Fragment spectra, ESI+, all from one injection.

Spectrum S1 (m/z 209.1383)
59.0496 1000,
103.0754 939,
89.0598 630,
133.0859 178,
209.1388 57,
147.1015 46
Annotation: Composition C9H21O5+; not identified further. Confidence 1.00. Elutes at 1.2 min.
Assigned peaks: 59.0496 C3H7O+ loss of C6H14O4; 89.0598 C4H9O2+ loss of C5H12O3; 103.0754 C5H11O2+ loss of C4H10O3; 147.1015 C7H15O3+ loss of C2H6O2; 209.1388 C9H21O5+ precursor

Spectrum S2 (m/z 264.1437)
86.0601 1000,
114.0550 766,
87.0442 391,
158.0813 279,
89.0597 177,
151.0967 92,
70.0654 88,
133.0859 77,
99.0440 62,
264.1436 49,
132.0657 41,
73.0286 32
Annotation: Likely formula C11H21NO6 ([M+H]+, ion C11H22NO6+). Class: Carboxylic acids and derivatives. Confidence 0.97. Elutes at 1.3 min.
Assigned peaks: 70.0654 C4H8N+ loss of C7H14O6; 86.0601 C4H8NO+ loss of C7H14O5; 87.0442 C4H7O2+ loss of C7H15NO4; 89.0597 C4H9O2+ loss of C7H13NO4; 99.0440 C5H7O2+ loss of C6H15NO4; 114.0550 C5H8NO2+ loss of C6H14O4; 132.0657 C5H10NO3+ loss of C6H12O3; 151.0967 C6H15O4+ loss of C5H7NO2; 158.0813 C7H12NO3+ loss of C4H10O3; 264.1436 C11H22NO6+ precursor

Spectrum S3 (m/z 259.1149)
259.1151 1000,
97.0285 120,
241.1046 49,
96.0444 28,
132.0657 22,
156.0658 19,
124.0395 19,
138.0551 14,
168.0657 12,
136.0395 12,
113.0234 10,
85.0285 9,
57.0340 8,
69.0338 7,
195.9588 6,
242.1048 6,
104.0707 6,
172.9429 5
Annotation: Formula only (level 4): ion C8H15N6O4+; adduct uncertain. Elutes at 1.4 min.
Assigned peaks: 57.0340 C3H5O+; 69.0338 C4H5O+ loss of C4H10N6O3; 85.0285 C4H5O2+ loss of C4H10N6O2; 96.0444 C5H6NO+ loss of C3H9N5O3; 104.0707 C4H10NO2+ loss of C4H5N5O2; 132.0657 C5H10NO3+ loss of C3H5N5O; 241.1046 C8H13N6O3+ loss of H2O; 259.1151 C8H15N6O4+ precursor

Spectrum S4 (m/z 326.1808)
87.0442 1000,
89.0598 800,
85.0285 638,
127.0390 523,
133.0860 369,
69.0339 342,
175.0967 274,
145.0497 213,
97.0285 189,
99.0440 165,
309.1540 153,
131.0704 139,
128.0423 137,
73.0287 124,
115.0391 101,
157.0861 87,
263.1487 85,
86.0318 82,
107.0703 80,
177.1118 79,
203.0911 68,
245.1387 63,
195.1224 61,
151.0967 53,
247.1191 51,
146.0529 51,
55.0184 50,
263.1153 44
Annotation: Likely formula C13H24O8 ([M+NH4]+, ion C13H28NO8+). Confidence 0.94. Elutes at 1.4 min.
Assigned peaks: 55.0184 C3H3O+; 69.0339 C4H5O+; 73.0287 C3H5O2+; 85.0285 C4H5O2+; 87.0442 C4H7O2+; 89.0598 C4H9O2+; 97.0285 C5H5O2+; 99.0440 C5H7O2+; 107.0703 C4H11O3+; 115.0391 C5H7O3+; 127.0390 C6H7O3+ loss of C7H21NO5; 131.0704 C6H11O3+ loss of C7H17NO5; 145.0497 C6H9O4+ loss of C7H19NO4; 151.0967 C6H15O4+ loss of C7H13NO4; 157.0861 C8H13O3+ loss of C5H15NO5; 175.0967 C8H15O4+ loss of C5H13NO4; 177.1118 C8H17O4+ loss of C5H11NO4; 195.1224 C8H19O5+ loss of C5H9NO3; 245.1387 C12H21O5+ loss of CH7NO3; 263.1487 C12H23O6+ loss of CH5NO2; 309.1540 C13H25O8+ loss of NH3

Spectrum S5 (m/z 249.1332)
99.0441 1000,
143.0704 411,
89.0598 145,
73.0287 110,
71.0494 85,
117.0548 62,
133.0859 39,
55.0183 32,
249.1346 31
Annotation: Composition C11H21O6+; not identified further. Confidence 0.99. Elutes at 1.4 min.
Assigned peaks: 71.0494 C4H7O+ loss of C7H14O5; 73.0287 C3H5O2+ loss of C8H16O4; 89.0598 C4H9O2+ loss of C7H12O4; 99.0441 C5H7O2+ loss of C6H14O4; 117.0548 C5H9O3+ loss of C6H12O3; 143.0704 C7H11O3+ loss of C4H10O3; 249.1346 C11H21O6+ precursor

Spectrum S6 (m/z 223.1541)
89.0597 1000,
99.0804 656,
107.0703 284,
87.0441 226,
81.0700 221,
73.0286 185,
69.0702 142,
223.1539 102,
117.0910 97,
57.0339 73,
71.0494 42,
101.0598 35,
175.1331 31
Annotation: Likely formula C10H22O5 ([M+H]+, ion C10H23O5+). Class: Organooxygen compounds. Confidence 0.97. Elutes at 1.5 min.
Candidates for C10H22O5 [M+H]+, with the chance of each: 2-ethyl-2-[2-(2-hydroxyethoxy)ethoxymethyl]propane-1,3-diol, CCC(CO)(CO)COCCOCCO, p=0.45; other, p=0.55
Assigned peaks: 57.0339 C3H5O+ loss of C7H18O4; 69.0702 C5H9+ loss of C5H14O5; 71.0494 C4H7O+ loss of C6H16O4; 73.0286 C3H5O2+ loss of C7H18O3; 81.0700 C6H9+ loss of C4H14O5; 87.0441 C4H7O2+ loss of C6H16O3; 89.0597 C4H9O2+ loss of C6H14O3; 99.0804 C6H11O+ loss of C4H12O4; 107.0703 C4H11O3+ loss of C6H12O2; 117.0910 C6H13O2+ loss of C4H10O3; 223.1539 C10H23O5+ precursor

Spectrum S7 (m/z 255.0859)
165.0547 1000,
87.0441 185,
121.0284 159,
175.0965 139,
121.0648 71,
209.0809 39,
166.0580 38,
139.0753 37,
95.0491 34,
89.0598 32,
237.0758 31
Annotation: Likely formula C12H14O6 ([M+H]+, ion C12H15O6+). Confidence 0.99. Elutes at 1.5 min.
Assigned peaks: 87.0441 C4H7O2+ loss of C8H8O4; 121.0284 C7H5O2+ loss of C5H10O4; 121.0648 C8H9O+ loss of C4H6O5; 165.0547 C9H9O3+ loss of C3H6O3

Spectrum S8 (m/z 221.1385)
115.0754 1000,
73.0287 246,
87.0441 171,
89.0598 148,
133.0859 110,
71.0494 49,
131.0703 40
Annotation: Likely formula C10H20O5 ([M+H]+, ion C10H21O5+). Confidence 0.90. Elutes at 1.5 min.
Candidates for C10H20O5 [M+H]+, with the chance of each: 4-[2-[2-(2-hydroxyethoxy)ethoxy]ethoxy]butan-2-one, CC(=O)CCOCCOCCOCCO, p=0.46; 2-[2-[2-(2-ethenoxyethoxy)ethoxy]ethoxy]ethanol, C=COCCOCCOCCOCCO, p=0.09; other, p=0.45
Assigned peaks: 71.0494 C4H7O+ loss of C6H14O4; 73.0287 C3H5O2+ loss of C7H16O3; 87.0441 C4H7O2+ loss of C6H14O3; 89.0598 C4H9O2+ loss of C6H12O3; 115.0754 C6H11O2+ loss of C4H10O3; 131.0703 C6H11O3+ loss of C4H10O2

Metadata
Source given for the study: environmental samples
Instrument: Q Exactive
Preparation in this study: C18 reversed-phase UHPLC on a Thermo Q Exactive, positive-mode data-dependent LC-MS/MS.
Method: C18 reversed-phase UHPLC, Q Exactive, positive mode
Dataset: EMP 500 Metabolomics
Tags: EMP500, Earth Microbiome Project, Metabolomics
